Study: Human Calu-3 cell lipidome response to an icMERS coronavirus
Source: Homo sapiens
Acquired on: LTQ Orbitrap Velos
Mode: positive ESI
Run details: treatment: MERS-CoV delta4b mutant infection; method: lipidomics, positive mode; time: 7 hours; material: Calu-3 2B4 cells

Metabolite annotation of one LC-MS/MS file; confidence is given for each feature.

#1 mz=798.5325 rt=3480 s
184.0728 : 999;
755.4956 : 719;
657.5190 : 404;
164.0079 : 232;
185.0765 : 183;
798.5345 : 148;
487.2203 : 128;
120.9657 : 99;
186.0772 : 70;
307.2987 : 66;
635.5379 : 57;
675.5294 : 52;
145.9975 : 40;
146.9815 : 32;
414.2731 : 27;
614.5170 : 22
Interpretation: Main product ions: 755.4956 C43H73NaO7P+, 164.0079 C2H8NNaO4P+. Composition C45H78NNaO7P+; not identified further. Class: Glycerophospholipids.

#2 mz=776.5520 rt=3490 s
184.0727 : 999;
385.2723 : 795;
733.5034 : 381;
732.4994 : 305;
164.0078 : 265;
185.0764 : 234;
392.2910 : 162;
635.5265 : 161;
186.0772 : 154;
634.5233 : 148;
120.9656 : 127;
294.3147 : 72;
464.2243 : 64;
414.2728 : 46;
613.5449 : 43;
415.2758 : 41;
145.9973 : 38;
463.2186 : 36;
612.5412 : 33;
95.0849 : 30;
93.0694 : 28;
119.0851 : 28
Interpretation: Assigned ions: 392.2910 C20H43NO4P+, 385.2723 C25H37O3+, 184.0727 C5H15NO4P+. Composition C45H79NO7P+; not identified further.

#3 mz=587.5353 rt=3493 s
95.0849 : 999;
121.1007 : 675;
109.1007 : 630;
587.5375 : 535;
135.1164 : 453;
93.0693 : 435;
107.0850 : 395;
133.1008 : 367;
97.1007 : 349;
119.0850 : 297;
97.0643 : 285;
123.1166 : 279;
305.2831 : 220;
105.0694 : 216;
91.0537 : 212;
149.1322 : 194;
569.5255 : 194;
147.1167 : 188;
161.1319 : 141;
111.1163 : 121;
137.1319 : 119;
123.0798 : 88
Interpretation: Peaks explained: 135.1164 C10H15+, 121.1007 C9H13+, 109.1007 C8H13+, 95.0849 C7H11+. Tentative composition C39H71O3+.

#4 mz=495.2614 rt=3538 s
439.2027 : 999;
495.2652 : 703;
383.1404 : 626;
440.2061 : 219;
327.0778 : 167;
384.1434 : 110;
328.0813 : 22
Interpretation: Main product ions: 439.2027 C26H32O4P+, 383.1404 C22H24O4P+, 327.0778 C18H16O4P+. Composition C30H40O4P+; not identified further. Class: Organic phosphoric acids and derivatives.

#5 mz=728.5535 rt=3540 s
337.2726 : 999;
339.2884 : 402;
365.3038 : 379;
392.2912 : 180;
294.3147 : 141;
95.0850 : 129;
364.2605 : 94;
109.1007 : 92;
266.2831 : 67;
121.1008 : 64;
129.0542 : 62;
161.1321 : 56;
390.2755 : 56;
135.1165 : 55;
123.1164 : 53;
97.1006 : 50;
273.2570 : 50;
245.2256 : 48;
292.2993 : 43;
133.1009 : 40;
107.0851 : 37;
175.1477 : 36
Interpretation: Fragments: 392.2912 C20H43NO4P+, 365.3038 C23H41O3+, 339.2884 C21H39O3+, 337.2726 C21H37O3+, 294.3147 C20H40N+, 95.0850 C7H11+. C41H79NO7P+; most likely C41H78NO7P as [M+H]+. No structure assigned.

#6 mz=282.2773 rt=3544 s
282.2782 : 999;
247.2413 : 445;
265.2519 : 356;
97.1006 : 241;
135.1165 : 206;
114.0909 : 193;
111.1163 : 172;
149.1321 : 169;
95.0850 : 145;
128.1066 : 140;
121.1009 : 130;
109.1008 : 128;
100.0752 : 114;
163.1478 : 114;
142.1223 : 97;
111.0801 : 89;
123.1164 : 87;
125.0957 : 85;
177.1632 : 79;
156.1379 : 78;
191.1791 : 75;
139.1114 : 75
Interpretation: Fragments: 265.2519 C18H33O+, 247.2413 C18H31+, 97.1006 C7H13+. [M+H]+ of FA 18:1 amide, C18H35NO; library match, given at the level the spectrum supports. The chain is known only by its carbons and double bonds.

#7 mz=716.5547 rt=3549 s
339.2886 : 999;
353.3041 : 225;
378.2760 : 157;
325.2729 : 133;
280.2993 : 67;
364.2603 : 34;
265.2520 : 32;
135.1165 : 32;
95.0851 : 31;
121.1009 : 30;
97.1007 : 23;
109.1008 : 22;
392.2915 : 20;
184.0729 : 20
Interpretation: Peaks explained: 378.2760 C19H41NO4P+, 353.3041 C22H41O3+, 339.2886 C21H39O3+. C40H79NO7P+; most likely C40H78NO7P as [M+H]+. No structure assigned.

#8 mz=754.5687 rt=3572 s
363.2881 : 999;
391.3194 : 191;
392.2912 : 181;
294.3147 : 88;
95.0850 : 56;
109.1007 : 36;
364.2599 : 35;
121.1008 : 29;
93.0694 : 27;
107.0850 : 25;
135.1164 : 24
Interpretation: Composition C43H81NO7P+; not identified further. Class: Glycerophospholipids.

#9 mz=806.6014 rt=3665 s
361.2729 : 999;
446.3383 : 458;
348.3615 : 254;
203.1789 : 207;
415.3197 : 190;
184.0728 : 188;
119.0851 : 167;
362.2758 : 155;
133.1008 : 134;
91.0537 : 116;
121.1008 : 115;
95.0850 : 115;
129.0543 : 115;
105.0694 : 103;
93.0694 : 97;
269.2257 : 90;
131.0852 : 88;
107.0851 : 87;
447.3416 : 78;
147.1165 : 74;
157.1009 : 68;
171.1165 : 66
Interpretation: Fragments: 446.3383 C24H49NO4P+, 415.3197 C27H43O3+, 361.2729 C23H37O3+, 348.3615 C24H46N+, 203.1789 C15H23+, 184.0728 C5H15NO4P+. Composition C47H85NO7P+; not identified further.

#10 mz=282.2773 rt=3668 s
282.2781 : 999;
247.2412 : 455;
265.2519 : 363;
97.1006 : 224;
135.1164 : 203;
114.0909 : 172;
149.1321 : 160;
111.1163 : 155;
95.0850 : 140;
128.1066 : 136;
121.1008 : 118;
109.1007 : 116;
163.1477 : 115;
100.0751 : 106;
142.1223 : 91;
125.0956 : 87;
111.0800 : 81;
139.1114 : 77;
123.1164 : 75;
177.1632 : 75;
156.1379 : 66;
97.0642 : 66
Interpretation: Peaks explained: 265.2519 C18H33O+, 247.2412 C18H31+, 97.1006 C7H13+. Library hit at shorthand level: FA 18:1 amide | C18H35NO | [M+H]+. The chain is known only by its carbons and double bonds.

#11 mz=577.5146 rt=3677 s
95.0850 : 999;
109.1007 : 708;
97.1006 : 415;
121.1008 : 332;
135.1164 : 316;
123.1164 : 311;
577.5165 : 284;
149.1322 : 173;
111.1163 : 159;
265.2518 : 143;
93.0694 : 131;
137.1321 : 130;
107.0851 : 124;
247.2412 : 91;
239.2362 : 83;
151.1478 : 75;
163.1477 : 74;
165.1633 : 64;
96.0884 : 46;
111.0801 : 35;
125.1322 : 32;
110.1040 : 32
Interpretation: Main product ions: 121.1008 C9H13+, 109.1007 C8H13+, 97.1006 C7H13+, 95.0850 C7H11+. Composition C37H69O4+; not identified further. Class: Glycerolipids.

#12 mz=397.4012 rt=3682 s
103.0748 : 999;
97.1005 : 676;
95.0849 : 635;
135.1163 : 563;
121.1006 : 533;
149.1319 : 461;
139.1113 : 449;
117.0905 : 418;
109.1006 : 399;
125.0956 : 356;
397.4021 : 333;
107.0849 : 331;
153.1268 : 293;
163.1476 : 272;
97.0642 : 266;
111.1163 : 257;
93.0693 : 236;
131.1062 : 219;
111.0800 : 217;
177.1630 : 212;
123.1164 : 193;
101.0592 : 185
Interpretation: Peaks explained: 135.1163 C10H15+, 103.0748 C5H11O2+, 97.1005 C7H13+, 95.0849 C7H11+. Tentative composition C26H53O2+.

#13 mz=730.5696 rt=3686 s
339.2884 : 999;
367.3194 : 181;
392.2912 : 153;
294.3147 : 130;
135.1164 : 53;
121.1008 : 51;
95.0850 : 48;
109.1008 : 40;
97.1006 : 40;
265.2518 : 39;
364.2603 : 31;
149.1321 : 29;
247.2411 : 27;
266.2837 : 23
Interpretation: Fragment formulas: 392.2912 C20H43NO4P+, 367.3194 C23H43O3+, 339.2884 C21H39O3+. Composition C41H81NO7P+; not identified further.

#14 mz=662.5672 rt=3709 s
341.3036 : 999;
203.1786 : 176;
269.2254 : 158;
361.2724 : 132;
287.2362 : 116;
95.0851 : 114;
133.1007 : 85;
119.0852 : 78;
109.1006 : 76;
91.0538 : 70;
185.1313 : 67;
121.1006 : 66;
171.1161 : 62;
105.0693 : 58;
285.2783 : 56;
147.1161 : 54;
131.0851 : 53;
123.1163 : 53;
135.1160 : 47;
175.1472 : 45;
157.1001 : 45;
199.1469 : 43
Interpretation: Fragments: 361.2724 C23H37O3+, 341.3036 C21H41O3+, 269.2254 C20H29+, 203.1786 C15H23+. Lipid DG 18:0_20:4 (C41H72O5, [M+NH4]+), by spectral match.

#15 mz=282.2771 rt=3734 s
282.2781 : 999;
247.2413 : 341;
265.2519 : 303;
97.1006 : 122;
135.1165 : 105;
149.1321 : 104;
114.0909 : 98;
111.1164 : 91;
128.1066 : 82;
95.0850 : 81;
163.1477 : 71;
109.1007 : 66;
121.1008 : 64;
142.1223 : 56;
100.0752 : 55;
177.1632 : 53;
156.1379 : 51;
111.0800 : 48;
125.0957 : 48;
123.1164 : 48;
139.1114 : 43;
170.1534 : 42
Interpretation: Assigned ions: 265.2519 C18H33O+, 247.2413 C18H31+, 135.1165 C10H15+, 97.1006 C7H13+. [M+H]+ of FA 18:1 amide, C18H35NO; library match, given at the level the spectrum supports. The chain is known only by its carbons and double bonds.

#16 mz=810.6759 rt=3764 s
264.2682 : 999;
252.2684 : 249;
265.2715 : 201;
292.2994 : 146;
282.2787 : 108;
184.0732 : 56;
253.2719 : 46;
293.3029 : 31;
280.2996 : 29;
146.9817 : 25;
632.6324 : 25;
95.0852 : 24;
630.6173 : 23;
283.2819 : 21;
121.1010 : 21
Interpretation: Fragments are those of a hexosylceramide. Mass fits HexCer 18:1;O2/24:1, C48H91NO8, as [M+H]+.

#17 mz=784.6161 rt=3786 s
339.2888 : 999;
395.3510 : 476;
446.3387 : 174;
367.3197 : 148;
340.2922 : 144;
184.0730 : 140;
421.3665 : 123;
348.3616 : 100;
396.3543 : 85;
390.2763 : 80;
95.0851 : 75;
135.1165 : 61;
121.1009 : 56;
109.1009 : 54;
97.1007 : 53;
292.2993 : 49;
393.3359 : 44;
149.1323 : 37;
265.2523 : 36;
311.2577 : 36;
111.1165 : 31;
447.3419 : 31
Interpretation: Peaks explained: 446.3387 C24H49NO4P+, 421.3665 C27H49O3+, 395.3510 C25H47O3+, 367.3197 C23H43O3+, 339.2888 C21H39O3+, 184.0730 C5H15NO4P+. [M+H]+ of PE O-40:3, C45H86NO7P.

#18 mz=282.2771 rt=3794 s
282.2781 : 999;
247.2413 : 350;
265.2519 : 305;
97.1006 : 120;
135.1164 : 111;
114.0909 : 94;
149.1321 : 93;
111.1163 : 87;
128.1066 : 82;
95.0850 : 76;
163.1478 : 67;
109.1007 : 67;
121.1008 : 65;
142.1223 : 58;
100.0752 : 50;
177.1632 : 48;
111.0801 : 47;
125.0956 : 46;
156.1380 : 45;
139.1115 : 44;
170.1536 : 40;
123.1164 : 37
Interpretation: Losses: H3N (ammonia) to 265.2519. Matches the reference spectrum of FA 18:1 amide: C18H35NO, ion [M+H]+.

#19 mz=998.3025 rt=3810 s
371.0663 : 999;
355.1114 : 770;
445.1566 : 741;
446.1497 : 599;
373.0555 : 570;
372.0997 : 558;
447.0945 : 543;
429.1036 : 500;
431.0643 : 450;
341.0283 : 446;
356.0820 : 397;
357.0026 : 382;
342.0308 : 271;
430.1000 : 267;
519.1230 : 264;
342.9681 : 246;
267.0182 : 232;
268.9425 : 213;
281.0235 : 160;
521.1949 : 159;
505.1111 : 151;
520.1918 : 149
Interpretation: Unknown.

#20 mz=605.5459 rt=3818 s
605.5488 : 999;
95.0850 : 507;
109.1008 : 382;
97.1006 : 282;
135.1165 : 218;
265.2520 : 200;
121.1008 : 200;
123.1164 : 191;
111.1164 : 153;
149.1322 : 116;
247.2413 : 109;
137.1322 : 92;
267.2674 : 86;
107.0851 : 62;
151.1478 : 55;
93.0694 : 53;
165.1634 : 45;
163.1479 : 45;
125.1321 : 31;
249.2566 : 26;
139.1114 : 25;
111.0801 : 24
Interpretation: Fragments: 135.1165 C10H15+, 109.1008 C8H13+, 97.1006 C7H13+, 95.0850 C7H11+. C39H73O4+; most likely C39H74O5 as [M+H-H2O]+. No structure assigned. Class: Glycerolipids.

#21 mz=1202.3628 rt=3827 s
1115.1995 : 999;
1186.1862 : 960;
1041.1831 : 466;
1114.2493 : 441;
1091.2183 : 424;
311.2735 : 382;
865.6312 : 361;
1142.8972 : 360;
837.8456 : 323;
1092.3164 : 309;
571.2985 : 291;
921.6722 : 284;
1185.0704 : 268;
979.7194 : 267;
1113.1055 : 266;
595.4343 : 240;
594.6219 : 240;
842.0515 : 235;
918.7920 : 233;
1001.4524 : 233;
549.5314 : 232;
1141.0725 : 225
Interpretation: No annotation.

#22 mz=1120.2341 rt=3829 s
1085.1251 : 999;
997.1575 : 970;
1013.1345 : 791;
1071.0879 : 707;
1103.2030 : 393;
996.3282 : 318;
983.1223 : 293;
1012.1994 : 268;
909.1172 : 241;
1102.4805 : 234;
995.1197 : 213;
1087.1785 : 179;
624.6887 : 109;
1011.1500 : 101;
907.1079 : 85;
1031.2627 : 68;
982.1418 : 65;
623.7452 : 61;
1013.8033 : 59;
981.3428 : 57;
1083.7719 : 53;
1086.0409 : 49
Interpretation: Not annotated.

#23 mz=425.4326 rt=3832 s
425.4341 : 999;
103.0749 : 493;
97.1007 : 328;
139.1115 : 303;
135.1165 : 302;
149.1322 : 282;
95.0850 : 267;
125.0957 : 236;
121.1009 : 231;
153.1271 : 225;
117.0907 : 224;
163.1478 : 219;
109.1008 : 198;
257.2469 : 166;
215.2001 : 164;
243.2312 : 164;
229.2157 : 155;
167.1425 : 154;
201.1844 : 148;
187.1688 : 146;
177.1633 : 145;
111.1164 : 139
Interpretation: Main product ions: 139.1115 C9H15O+, 135.1165 C10H15+, 103.0749 C5H11O2+, 97.1007 C7H13+. Composition C28H57O2+; not identified further.

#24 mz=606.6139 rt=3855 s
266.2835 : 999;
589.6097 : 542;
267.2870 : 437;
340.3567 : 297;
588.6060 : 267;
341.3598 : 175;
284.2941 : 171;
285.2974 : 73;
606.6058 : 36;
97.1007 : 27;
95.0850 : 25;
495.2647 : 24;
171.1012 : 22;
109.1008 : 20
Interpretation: Fragments: 340.3567 C22H46NO+, 266.2835 C18H36N+. Composition C40H80NO2+; not identified further.
Ranked candidates for C40H79NO2 [M+H]+: N-[(E,2S,3R)-3-hydroxyoctadec-4-en-2-yl]docosanamide, CCCCCCCCCCCCCC=CC(O)C(C)NC(=O)CCCCCCCCCCCCCCCCCCCCC, p=30% | CCCCCCCCCCCCCC=CC(O)CCNC(=O)CCCCCCCCCCCCCCCCCCCCC (in silico), p=3% | CCCCCCCCCCCCCC=CCC(CO)NC(=O)CCCCCCCCCCCCCCCCCCCCC (in silico), p=3% | other, p=64%

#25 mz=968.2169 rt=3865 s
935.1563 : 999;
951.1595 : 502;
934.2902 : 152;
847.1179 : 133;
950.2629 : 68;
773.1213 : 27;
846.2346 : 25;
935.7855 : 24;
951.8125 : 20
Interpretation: Not annotated.
